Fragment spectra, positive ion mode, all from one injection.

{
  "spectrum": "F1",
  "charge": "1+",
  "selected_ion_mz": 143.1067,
  "peaks": [[143.1070, 21, "precursor"], [125.0965, 45, "C8H13O+ (loss of H2O)"], [125.0712, 14], [125.0602, 23], [107.0861, 25, "C8H11+ (loss of 2 H2O)"], [97.1018, 100, "C7H13+ (loss of CH2O2)"], [97.0654, 58, "C6H9O+ (loss of C2H6O)"], [85.0655, 53, "C5H9O+ (loss of C3H6O)"], [84.9604, 10], [83.0863, 79, "C6H11+ (loss of C2H4O2)"], [83.0499, 24, "C5H7O+ (loss of C3H8O)"], [81.0706, 17, "C6H9+ (loss of C2H6O2)"], [79.0550, 21, "C6H7+ (loss of C2H8O2)"], [71.0500, 19, "C4H7O+ (loss of C4H8O)"], [69.0708, 62, "C5H9+ (loss of C3H6O2)"], [69.0344, 18, "C4H5O+ (loss of C4H10O)"], [67.0551, 12, "C5H7+ (loss of C3H8O2)"], [59.0501, 8, "C3H7O+ (loss of C5H8O)"], [57.0708, 9, "C4H9+ (loss of C4H6O2)"], [55.0552, 82, "C4H7+ (loss of C4H8O2)"], [55.0188, 8, "C3H3O+ (loss of C5H12O)"], [54.0348, 9]]
}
Ion C8H15O2+, likely [M+H]+ of C8H14O2; structure open. Retention 11.2 min.

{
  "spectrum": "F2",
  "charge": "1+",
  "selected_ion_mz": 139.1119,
  "peaks": [[139.1121, 64, "precursor"], [121.1017, 34, "C9H13+ (loss of H2O)"], [121.0653, 36], [121.0401, 14], [121.0289, 23], [111.0810, 26, "C7H11O+ (loss of C2H4)"], [111.0446, 13], [105.0453, 9], [103.0549, 11], [97.0654, 40, "C6H9O+ (loss of C3H6)"], [95.0862, 28, "C7H11+ (loss of C2H4O)"], [95.0498, 80, "C6H7O+ (loss of C3H8)"], [93.0706, 100, "C7H9+ (loss of C2H6O)"], [91.0549, 25, "C7H7+ (loss of C2H8O)"], [83.0863, 15, "C6H11+ (loss of C3H4O)"], [83.0499, 42, "C5H7O+ (loss of C4H8)"], [81.0707, 18, "C6H9+ (loss of C3H6O)"], [79.0550, 30, "C6H7+ (loss of C3H8O)"], [69.0708, 31, "C5H9+ (loss of C4H6O)"], [69.0344, 12, "C4H5O+ (loss of C5H10)"], [67.0552, 22, "C5H7+ (loss of C4H8O)"], [55.0552, 19, "C4H7+ (loss of C5H8O)"]]
}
Composition C9H15O+; not identified further. Retention 11.1 min.

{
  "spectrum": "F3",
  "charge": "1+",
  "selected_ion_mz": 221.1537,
  "peaks": [[221.1537, 89, "precursor"], [194.0817, 44], [193.1592, 98, "C13H21O+ (loss of CO)"], [175.1485, 86, "C13H19+ (loss of CH2O2)"], [175.1123, 58, "C12H15O+ (loss of C2H6O)"], [165.0913, 66, "C10H13O2+ (loss of C4H8)"], [161.1327, 73, "C12H17+ (loss of C2H4O2)"], [161.0963, 70, "C11H13O+ (loss of C3H8O)"], [153.0913, 44, "C9H13O2+ (loss of C5H8)"], [150.0917, 86], [149.0236, 55], [137.0965, 100, "C9H13O+ (loss of C5H8O)"], [133.1016, 64, "C10H13+ (loss of C4H8O2)"], [121.1016, 42, "C9H13+"], [121.0653, 49, "C8H9O+"], [119.0859, 77, "C9H11+"], [111.0810, 91, "C7H11O+"], [109.1017, 64, "C8H13+"], [107.0860, 56, "C8H11+"], [105.0705, 47, "C8H9+"], [93.0705, 65, "C7H9+"], [57.0708, 70, "C4H9+"]]
}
Composition C14H21O2+; not identified further. Retention 11.3 min.

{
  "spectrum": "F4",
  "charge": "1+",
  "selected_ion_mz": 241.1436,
  "peaks": [[241.1452, 41, "precursor"], [223.1334, 46, "C13H19O3+ (loss of H2O)"], [205.1588, 31], [205.1229, 100, "C13H17O2+ (loss of 2 H2O)"], [195.1380, 35, "C12H19O2+ (loss of CH2O2)"], [187.1124, 45, "C13H15O+ (loss of 3 H2O)"], [177.1278, 68, "C12H17O+ (loss of CH2O2 + H2O)"], [177.0916, 49, "C11H13O2+ (loss of C2H8O2)"], [163.1121, 29, "C11H15O+ (loss of C2H6O3)"], [159.1171, 47, "C12H15+ (loss of CH6O4)"], [145.1015, 30, "C11H13+ (loss of C2H8O4)"], [123.0808, 30, "C8H11O+"], [121.1017, 46, "C9H13+"], [121.0653, 56, "C8H9O+"], [111.0809, 36, "C7H11O+"], [107.0862, 38, "C8H11+"], [99.0811, 59, "C6H11O+"], [95.0862, 42, "C7H11+"], [93.0706, 31, "C7H9+"], [91.0549, 37, "C7H7+"], [81.0707, 37, "C6H9+"], [71.0864, 36, "C5H11+"]]
}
Ion C13H21O4+, likely [M+H]+ of C13H20O4; structure open. Retention 11.3 min.

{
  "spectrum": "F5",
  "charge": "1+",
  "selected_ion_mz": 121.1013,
  "peaks": [[121.1016, 41, "precursor"], [119.0861, 3], [106.0789, 1], [105.0704, 19, "C8H9+ (loss of CH4)"], [105.0454, 9], [104.0709, 3], [103.0549, 13], [95.0498, 22], [94.0736, 3], [94.0658, 2], [93.0705, 100, "C7H9+ (loss of C2H4)"], [93.0465, 2], [91.0549, 33, "C7H7+ (loss of C2H6)"], [84.9603, 6], [79.0550, 21, "C6H7+ (loss of C3H6)"], [77.0393, 5, "C6H5+ (loss of C3H8)"], [67.0552, 4], [65.0393, 2], [59.0500, 2], [55.0553, 4], [53.0396, 3]]
}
Composition C9H13+; not identified further. Retention 11.2 min.
Possible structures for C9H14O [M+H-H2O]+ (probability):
2-methylocta-3,5,7-trien-2-ol, C=CC=CC=CC(C)(C)O: 13%
nona-3,5,7-trien-2-ol, CC=CC=CC=CC(C)O: 9%
2,6-dimethylhept-5-en-3-yn-2-ol, CC(C)=CC#CC(C)(C)O: 4%
not listed: 74%

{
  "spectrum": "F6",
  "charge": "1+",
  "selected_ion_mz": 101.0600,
  "peaks": [[101.0603, 38, "precursor"], [84.0532, 1], [83.0863, 1], [83.0499, 94, "C5H7O+ (loss of H2O)"], [83.0133, 1], [73.0656, 2], [73.0293, 2], [60.0455, 3], [59.0614, 9], [59.0501, 32, "C3H7O+ (loss of C2H2O)"], [57.0709, 2], [57.0345, 1], [55.0552, 100, "C4H7+ (loss of CH2O2)"], [55.0188, 3], [53.0396, 3]]
}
Composition C5H9O2+; not identified further. Retention 11.2 min.

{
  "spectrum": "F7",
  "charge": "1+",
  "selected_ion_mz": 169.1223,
  "peaks": [[151.1122, 27, "C10H15O+ (loss of H2O)"], [151.0758, 21], [151.0393, 13], [141.1277, 11, "C9H17O+ (loss of CO)"], [133.1015, 19, "C10H13+ (loss of 2 H2O)"], [127.0758, 15, "C7H11O2+ (loss of C3H6)"], [125.0601, 11, "C7H9O2+ (loss of C3H8)"], [123.1172, 36, "C9H15+ (loss of CH2O2)"], [123.0809, 87, "C8H11O+ (loss of C2H6O)"], [111.0446, 26, "C6H7O2+ (loss of C4H10)"], [109.1017, 38, "C8H13+ (loss of C2H4O2)"], [109.0654, 100, "C7H9O+ (loss of C3H8O)"], [107.0861, 63, "C8H11+ (loss of C2H6O2)"], [105.0705, 12, "C8H9+ (loss of C2H8O2)"], [95.0862, 46, "C7H11+ (loss of C3H6O2)"], [95.0498, 19, "C6H7O+ (loss of C4H10O)"], [93.0706, 16, "C7H9+ (loss of C3H8O2)"], [81.0707, 65, "C6H9+ (loss of C4H8O2)"], [79.0550, 12, "C6H7+ (loss of C4H10O2)"], [69.0708, 18, "C5H9+"], [67.0551, 17, "C5H7+"], [55.0188, 23, "C3H3O+"]]
}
Composition C10H17O2+; not identified further. Retention 11.3 min.

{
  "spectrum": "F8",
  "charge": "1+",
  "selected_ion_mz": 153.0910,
  "peaks": [[153.0914, 48, "precursor"], [135.1172, 18], [135.0809, 40, "C9H11O+ (loss of H2O)"], [135.0446, 12], [125.0966, 44, "C8H13O+ (loss of CO)"], [125.0603, 24, "C7H9O2+ (loss of C2H4)"], [111.0810, 100, "C7H11O+ (loss of C2H2O)"], [111.0447, 27, "C6H7O2+ (loss of C3H6)"], [109.1017, 19, "C8H13+ (loss of CO2)"], [109.0653, 14, "C7H9O+ (loss of C2H4O)"], [107.0861, 68, "C8H11+ (loss of CH2O2)"], [107.0496, 15, "C7H7O+ (loss of C2H6O)"], [97.0655, 12, "C6H9O+ (loss of C3H4O)"], [95.0862, 13, "C7H11+ (loss of C2H2O2)"], [95.0498, 27, "C6H7O+ (loss of C3H6O)"], [93.0706, 91, "C7H9+ (loss of C2H4O2)"], [93.0341, 15, "C6H5O+ (loss of C3H8O)"], [91.0550, 16, "C7H7+ (loss of C2H6O2)"], [81.0707, 16, "C6H9+ (loss of C3H4O2)"], [79.0550, 42, "C6H7+ (loss of C3H6O2)"], [69.0708, 11, "C5H9+ (loss of C4H4O2)"], [67.0551, 13, "C5H7+ (loss of C4H6O2)"]]
}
Composition C9H13O2+; not identified further. Retention 11.1 min.

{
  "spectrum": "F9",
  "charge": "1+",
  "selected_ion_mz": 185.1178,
  "peaks": [[185.1155, 53], [167.1070, 75, "C10H15O2+ (loss of H2O)"], [167.0707, 39], [149.0965, 73, "C10H13O+ (loss of 2 H2O)"], [139.1121, 41, "C9H15O+ (loss of CH2O2)"], [125.0965, 100, "C8H13O+ (loss of C2H4O2)"], [125.0602, 29, "C7H9O2+ (loss of C3H8O)"], [123.1174, 13, "C9H15+ (loss of CH2O3)"], [121.1016, 91], [121.0652, 19, "C8H9O+ (loss of C2H8O2)"], [111.0810, 32, "C7H11O+ (loss of C3H6O2)"], [109.0653, 90, "C7H9O+ (loss of C3H8O2)"], [107.0861, 61, "C8H11+ (loss of C2H6O3)"], [97.0654, 93, "C6H9O+ (loss of C4H8O2)"], [95.0862, 23, "C7H11+ (loss of C3H6O3)"], [93.0705, 74, "C7H9+ (loss of C3H8O3)"], [85.0655, 18, "C5H9O+"], [83.0862, 15, "C6H11+"], [81.0707, 35, "C6H9+"], [79.0549, 18, "C6H7+"], [71.0499, 15, "C4H7O+"], [69.0708, 37, "C5H9+"]]
}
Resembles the [M+H-H2O]+ spectrum of 3-hydroxy-4-decenoic acid (CCCCCC=CC(O)CC(=O)O, m/z 169.1223); the precursor differs by +O. Ion formula C10H17O3+. The scaffold is a hypothesis. Retention 11.2 min.

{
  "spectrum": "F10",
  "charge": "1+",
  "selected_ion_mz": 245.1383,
  "peaks": [[245.1384, 12, "precursor"], [227.1278, 11, "C12H19O4+ (loss of H2O)"], [191.1072, 16, "C12H15O2+ (loss of 3 H2O)"], [181.1228, 22, "C11H17O2+ (loss of CH2O2 + H2O)"], [169.0864, 100, "C9H13O3+ (loss of C3H8O2)"], [167.1072, 22, "C10H15O2+ (loss of C2H6O3)"], [163.1122, 50, "C11H15O+ (loss of CH6O4)"], [151.0757, 9, "C9H11O2+ (loss of C3H10O3)"], [149.0965, 9, "C10H13O+ (loss of C2H8O4)"], [145.1016, 14, "C11H13+"], [139.1121, 18, "C9H15O+"], [135.1173, 18, "C10H15+"], [123.0809, 10, "C8H11O+"], [121.1017, 37, "C9H13+"], [113.0603, 9, "C6H9O2+"], [107.0861, 40, "C8H11+"], [105.0705, 12, "C8H9+"], [99.0447, 10, "C5H7O2+"], [97.0655, 14, "C6H9O+"], [95.0862, 17, "C7H11+"], [93.0706, 12, "C7H9+"], [81.0707, 11, "C6H9+"]]
}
Ion C12H21O5+, likely [M+H]+ of C12H20O5; structure open. Retention 11.3 min.

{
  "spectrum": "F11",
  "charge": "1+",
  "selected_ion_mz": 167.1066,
  "peaks": [[167.1070, 47, "precursor"], [149.0965, 40, "C10H13O+ (loss of H2O)"], [149.0600, 11], [149.0454, 9], [139.1121, 13, "C9H15O+ (loss of CO)"], [131.0860, 7, "C10H11+ (loss of 2 H2O)"], [125.0965, 13, "C8H13O+ (loss of C2H2O)"], [125.0602, 22, "C7H9O2+ (loss of C3H6)"], [123.1173, 9, "C9H15+ (loss of CO2)"], [123.0809, 19, "C8H11O+ (loss of C2H4O)"], [121.1016, 100, "C9H13+ (loss of CH2O2)"], [121.0653, 44, "C8H9O+ (loss of C2H6O)"], [111.0810, 8, "C7H11O+ (loss of C3H4O)"], [109.0653, 29, "C7H9O+ (loss of C3H6O)"], [107.0861, 50, "C8H11+ (loss of C2H4O2)"], [107.0497, 7, "C7H7O+ (loss of C3H8O)"], [105.0706, 8, "C8H9+ (loss of C2H6O2)"], [97.0654, 9, "C6H9O+ (loss of C4H6O)"], [95.0862, 12, "C7H11+ (loss of C3H4O2)"], [93.0705, 48, "C7H9+ (loss of C3H6O2)"], [81.0707, 16, "C6H9+ (loss of C4H6O2)"], [79.0550, 16, "C6H7+ (loss of C4H8O2)"]]
}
Composition C10H15O2+; not identified further. Co-elutes with F10, which gives this ion as a fragment: possibly formed in the source. Retention 11.4 min.

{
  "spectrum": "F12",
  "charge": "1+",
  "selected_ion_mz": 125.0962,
  "peaks": [[125.0965, 100, "precursor"], [107.0862, 29, "C8H11+ (loss of H2O)"], [107.0497, 6], [105.0703, 3], [97.1019, 19, "C7H13+ (loss of CO)"], [97.0655, 27, "C6H9O+ (loss of C2H4)"], [97.0398, 4], [97.0291, 14], [95.0497, 3, "C6H7O+ (loss of C2H6)"], [91.0550, 4, "C7H7+ (loss of CH6O)"], [84.0452, 7], [83.0864, 8, "C6H11+ (loss of C2H2O)"], [83.0499, 22, "C5H7O+ (loss of C3H6)"], [81.0707, 30, "C6H9+ (loss of C2H4O)"], [79.0551, 34, "C6H7+ (loss of C2H6O)"], [69.0708, 23, "C5H9+ (loss of C3H4O)"], [69.0344, 28, "C4H5O+ (loss of C4H8)"], [67.0552, 10, "C5H7+ (loss of C3H6O)"], [57.0344, 4, "C3H5O+ (loss of C5H8)"], [55.0552, 37, "C4H7+ (loss of C4H6O)"], [55.0188, 11, "C3H3O+ (loss of C5H10)"], [54.0349, 14]]
}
Composition C8H13O+; not identified further. Retention 11.2 min.

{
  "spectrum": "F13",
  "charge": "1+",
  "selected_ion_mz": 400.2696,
  "peaks": [[400.2701, 100, "precursor"], [323.1866, 9, "C18H27O5+ (loss of C3H11NO)"], [221.1541, 40, "C14H21O2+"], [203.1437, 15, "C14H19O+"], [193.1594, 5, "C13H21O+"], [185.1331, 10, "C14H17+"], [175.1487, 14, "C13H19+"], [161.1329, 7, "C12H17+"], [150.0917, 16, "C9H12NO+"], [144.1023, 6, "C7H14NO2+"], [137.0965, 6, "C9H13O+"], [123.0810, 4, "C8H11O+"], [121.1017, 5, "C9H13+"], [119.0860, 7, "C9H11+"], [116.0711, 6, "C5H10NO2+"], [109.1018, 4, "C8H13+"], [107.0862, 4, "C8H11+"], [95.0862, 5, "C7H11+"], [86.0971, 7, "C5H12N+"], [85.0292, 40, "C4H5O2+"], [81.0707, 4, "C6H9+"], [60.0818, 19, "C3H10N+"]]
}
Fragments are those of a acylcarnitine. Mass fits CAR 14:2;O2, C21H37NO6, as [M+H]+. The places of the oxygens and of any double bond are not determined. Retention 11.2 min.

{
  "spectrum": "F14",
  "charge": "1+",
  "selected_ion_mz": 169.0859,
  "peaks": [[169.0865, 42, "precursor"], [151.1121, 24], [151.0758, 24, "C9H11O2+ (loss of H2O)"], [141.1276, 13], [133.1015, 19], [127.0758, 11, "C7H11O2+ (loss of C2H2O)"], [123.1172, 25], [123.0809, 74, "C8H11O+ (loss of CH2O2)"], [111.0445, 21, "C6H7O2+ (loss of C3H6O)"], [109.1017, 31], [109.0653, 100, "C7H9O+ (loss of C2H4O2)"], [107.0860, 54, "C8H11+ (loss of CH2O3)"], [105.0703, 15, "C8H9+ (loss of CH2O2 + H2O)"], [97.0654, 19, "C6H9O+ (loss of C3H4O2)"], [95.0861, 60, "C7H11+ (loss of C2H2O3)"], [95.0498, 15, "C6H7O+ (loss of C3H6O2)"], [93.0705, 13, "C7H9+ (loss of C2H4O3)"], [81.0706, 47, "C6H9+ (loss of C3H4O3)"], [79.0550, 10, "C6H7+ (loss of C3H6O3)"], [69.0707, 26, "C5H9+"], [67.0551, 14, "C5H7+"], [55.0188, 40, "C3H3O+"]]
}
Composition C9H13O3+; not identified further. Retention 11.2 min.

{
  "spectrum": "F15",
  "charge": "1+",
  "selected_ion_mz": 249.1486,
  "peaks": [[231.1383, 40, "C15H19O2+ (loss of H2O)"], [213.1278, 100, "C15H17O+ (loss of 2 H2O)"], [203.1435, 16, "C14H19O+ (loss of CH2O2)"], [198.1044, 18, "C14H14O+•"], [195.1174, 49, "C15H15+ (loss of 3 H2O)"], [189.1279, 13, "C13H17O+ (loss of C2H4O2)"], [185.1329, 41, "C14H17+ (loss of CH2O2 + H2O)"], [171.1171, 15, "C13H15+ (loss of C2H6O3)"], [161.0964, 58, "C11H13O+ (loss of C4H8O2)"], [157.1015, 17, "C12H13+ (loss of C3H8O3)"], [147.0807, 19, "C10H11O+"], [145.1015, 25, "C11H13+"], [143.0858, 14, "C11H11+"], [137.0601, 13, "C8H9O2+"], [133.1015, 42, "C10H13+"], [119.0860, 21, "C9H11+"], [111.0446, 13, "C6H7O2+"], [107.0860, 15, "C8H11+"], [105.0704, 16, "C8H9+"], [93.0705, 19, "C7H9+"], [81.0706, 18, "C6H9+"], [69.0343, 37, "C4H5O+"]]
}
Ion C15H21O3+, likely [M+H]+ of C15H20O3; structure open. Retention 11.3 min.

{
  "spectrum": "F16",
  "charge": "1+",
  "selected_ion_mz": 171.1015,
  "peaks": [[171.1017, 2, "precursor"], [153.0913, 7, "C9H13O2+ (loss of H2O)"], [135.0808, 4], [125.0965, 40, "C8H13O+ (loss of CH2O2)"], [111.0810, 34, "C7H11O+ (loss of C2H4O2)"], [111.0452, 2], [107.0861, 26, "C8H11+ (loss of CH2O2 + H2O)"], [101.0967, 3], [97.1018, 100, "C7H13+ (loss of C2H2O3)"], [97.0655, 2], [93.0706, 14, "C7H9+ (loss of C2H6O3)"], [91.0550, 2], [83.0863, 55, "C6H11+ (loss of C3H4O3)"], [83.0499, 5, "C5H7O+ (loss of C4H8O2)"], [81.0707, 16, "C6H9+ (loss of C3H6O3)"], [79.0550, 16, "C6H7+ (loss of C3H8O3)"], [69.0708, 16, "C5H9+"], [69.0344, 7, "C4H5O+"], [67.0551, 13, "C5H7+"], [59.0501, 2], [55.0552, 62, "C4H7+"], [55.0188, 5, "C3H3O+"]]
}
Composition C9H15O3+; not identified further. Retention 11.2 min.

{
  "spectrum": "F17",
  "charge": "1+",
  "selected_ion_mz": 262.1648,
  "peaks": [[227.1279, 19, "C12H19O4+ (loss of H2O + NH3)"], [209.1176, 10, "C12H17O3+ (loss of 2 H2O + NH3)"], [191.1069, 12, "C12H15O2+ (loss of H9NO3)"], [185.1176, 6, "C10H17O3+ (loss of C2H7NO2)"], [181.1225, 21, "C11H17O2+ (loss of CH7NO3)"], [169.0861, 100, "C9H13O3+ (loss of C3H11NO2)"], [167.1070, 15, "C10H15O2+ (loss of C2H9NO3)"], [163.1119, 25, "C11H15O+ (loss of CH9NO4)"], [151.0756, 3], [149.0964, 2], [145.1014, 4], [135.1171, 4, "C10H15+"], [121.1015, 5, "C9H13+"], [121.0652, 2], [113.0602, 4, "C6H9O2+"], [107.0859, 19, "C8H11+"], [105.0704, 4, "C8H9+"], [99.0446, 4], [97.0653, 3], [95.0861, 2], [93.0704, 2], [81.0706, 2]]
}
Ion C12H24NO5+, likely [M+NH4]+ of C12H20O5; structure open. Retention 11.1 min.

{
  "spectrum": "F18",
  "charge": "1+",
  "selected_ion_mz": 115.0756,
  "peaks": [[115.0759, 16, "precursor"], [97.1014, 2], [97.0654, 31, "C6H9O+ (loss of H2O)"], [97.0291, 5], [93.0373, 4], [87.0449, 3], [79.0551, 3], [75.0268, 3], [73.0656, 17, "C4H9O+ (loss of C2H2O)"], [73.0292, 2], [71.0863, 1], [71.0499, 2], [70.0740, 2], [70.0660, 6], [69.0707, 100, "C5H9+ (loss of CH2O2)"], [69.0344, 4, "C4H5O+ (loss of C2H6O)"], [67.0551, 2], [59.0501, 7, "C3H7O+ (loss of C3H4O)"], [57.0709, 2], [57.0345, 5, "C3H5O+ (loss of C3H6O)"], [55.0552, 16, "C4H7+ (loss of C2H4O2)"], [55.0189, 2]]
}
Composition C6H11O2+; not identified further. Retention 11.3 min.

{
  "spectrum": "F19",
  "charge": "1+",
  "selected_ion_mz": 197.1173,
  "peaks": [[197.1174, 100, "precursor"], [179.1068, 99, "C11H15O2+ (loss of H2O)"], [161.0963, 24, "C11H13O+ (loss of 2 H2O)"], [151.1120, 5, "C10H15O+ (loss of CH2O2)"], [139.0756, 2], [137.0963, 8, "C9H13O+ (loss of C2H4O2)"], [137.0601, 5, "C8H9O2+ (loss of C3H8O)"], [135.1170, 52, "C10H15+ (loss of CH2O3)"], [133.1014, 23, "C10H13+ (loss of CH2O2 + H2O)"], [123.0809, 2, "C8H11O+ (loss of C3H6O2)"], [121.0652, 3, "C8H9O+ (loss of C3H8O2)"], [119.0858, 3, "C9H11+ (loss of C2H6O3)"], [113.0601, 3, "C6H9O2+ (loss of C5H8O)"], [109.1016, 4, "C8H13+ (loss of C3H4O3)"], [109.0653, 3, "C7H9O+ (loss of C4H8O2)"], [107.0860, 26, "C8H11+ (loss of C3H6O3)"], [105.0703, 4, "C8H9+ (loss of C3H8O3)"], [95.0861, 3, "C7H11+"], [95.0497, 3, "C6H7O+"], [93.0705, 8, "C7H9+"], [91.0547, 3, "C7H7+"], [81.0706, 2, "C6H9+"]]
}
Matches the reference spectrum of Loliolide. Formula C11H16O3, ion [M+H]+, structure C1(=O)C=C2C(C)(C)CC(O)CC2(C)O1. Isomers are not excluded. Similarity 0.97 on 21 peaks. Retention 11.2 min.

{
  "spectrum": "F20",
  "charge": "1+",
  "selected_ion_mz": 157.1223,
  "peaks": [[157.1226, 10, "precursor"], [139.1120, 32, "C9H15O+ (loss of H2O)"], [139.0757, 14], [121.1016, 23, "C9H13+ (loss of 2 H2O)"], [111.1173, 21, "C8H15+ (loss of CH2O2)"], [111.0810, 23, "C7H11O+ (loss of C2H6O)"], [111.0447, 5], [99.0446, 7, "C5H7O2+ (loss of C4H10)"], [97.1018, 34, "C7H13+ (loss of C2H4O2)"], [97.0654, 38, "C6H9O+ (loss of C3H8O)"], [95.0862, 27, "C7H11+ (loss of C2H6O2)"], [93.0705, 32, "C7H9+ (loss of C2H8O2)"], [85.0291, 5, "C4H5O2+ (loss of C5H12)"], [83.0863, 31, "C6H11+ (loss of C3H6O2)"], [83.0499, 13, "C5H7O+ (loss of C4H10O)"], [81.0707, 21, "C6H9+ (loss of C3H8O2)"], [79.0550, 11, "C6H7+ (loss of C3H10O2)"], [71.0500, 8, "C4H7O+ (loss of C5H10O)"], [69.0707, 100, "C5H9+ (loss of C4H8O2)"], [67.0551, 9, "C5H7+ (loss of C4H10O2)"], [57.0708, 6, "C4H9+"], [55.0552, 28, "C4H7+"]]
}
Ion C9H17O2+, likely [M+H]+ of C9H16O2; structure open. Retention 11.3 min.
Possible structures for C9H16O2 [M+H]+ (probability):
Hept-trans-2-en-1-yl acetate, CCCCC=CCOC(C)=O: 4%
hex-2-en-1-yl propanoate, CCCC=CCOC(=O)CC: 4%
Delta-nonalactone, CCCCC1CCCC(=O)O1: 4%
Allyl hexanoate, C=CCOC(=O)CCCCC: 3%
not listed: 85%

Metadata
Organism: Mus musculus
Acquired on: Q-Exactive
Study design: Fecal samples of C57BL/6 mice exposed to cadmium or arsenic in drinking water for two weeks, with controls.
Strain: C57BL/6
Medium: drinking water
Material: feces
Method: nanoLC Q-Exactive positive DDA
Time: 2 weeks exposure
Project: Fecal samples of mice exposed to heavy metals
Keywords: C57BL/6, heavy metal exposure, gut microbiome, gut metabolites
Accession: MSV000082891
